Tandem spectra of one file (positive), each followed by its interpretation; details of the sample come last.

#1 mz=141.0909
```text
50.0155; 53 [C4H2+•]
51.0233; 83 [C4H3+ (C4H10O2 lost)]
53.0389; 65 [C4H5+ (C4H8O2 lost)]
55.9347; 68
56.9425; 27
63.9425; 14
72.9371; 67
77.0384; 18 [C6H5+ (C2H8O2 lost)]
90.9477; 24
95.0491; 100 [C6H7O+ (C2H6O lost)]
105.0449; 15
113.9638; 24
116.9662; 26
131.9740; 19
```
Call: The ion is C8H13O2+. Retention time: 4.0 min.

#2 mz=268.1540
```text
51.0233; 11 [C4H3+]
53.0390; 16 [C4H5+]
56.9651; 16
79.0543; 17 [C6H7+ (C8H15NO4 lost)]
95.0492; 25 [C6H7O+ (C8H15NO3 lost)]
121.0885; 30 [C8H11N+•]
130.0652; 14 [C9H8N+ (C5H14O4 lost)]
146.0964; 6 [C10H12N+ (C4H10O4 lost)]
160.1118; 15 [C11H14N+ (C3H8O4 lost)]
162.1277; 66 [C11H16N+ (C3H6O4 lost)]
186.1282; 16 [C13H16N+ (CH6O4 lost)]
204.1384; 45 [C13H18NO+ (CH2O2 + H2O lost)]
250.1440; 43 [C14H20NO3+ (H2O lost)]
268.1544; 100 [C14H22NO4+ (precursor)]
```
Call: The ion is C14H22NO4+. Retention time: 4.2 min.

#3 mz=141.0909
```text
50.0155; 59 [C4H2+•]
51.0233; 96 [C4H3+ (C4H10O2 lost)]
53.0389; 64 [C4H5+ (C4H8O2 lost)]
55.9347; 55
56.9425; 27
72.9371; 48
77.0386; 9 [C6H5+ (C2H8O2 lost)]
90.9477; 19
95.0491; 100 [C6H7O+ (C2H6O lost)]
99.0805; 18 [C6H11O+ (C2H2O lost)]
105.0449; 20
113.9638; 26
116.9661; 19
131.9741; 8
```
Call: The ion is C8H13O2+. Retention time: 4.3 min.

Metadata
Species: Homo sapiens
Acquired on: Q Exactive
Study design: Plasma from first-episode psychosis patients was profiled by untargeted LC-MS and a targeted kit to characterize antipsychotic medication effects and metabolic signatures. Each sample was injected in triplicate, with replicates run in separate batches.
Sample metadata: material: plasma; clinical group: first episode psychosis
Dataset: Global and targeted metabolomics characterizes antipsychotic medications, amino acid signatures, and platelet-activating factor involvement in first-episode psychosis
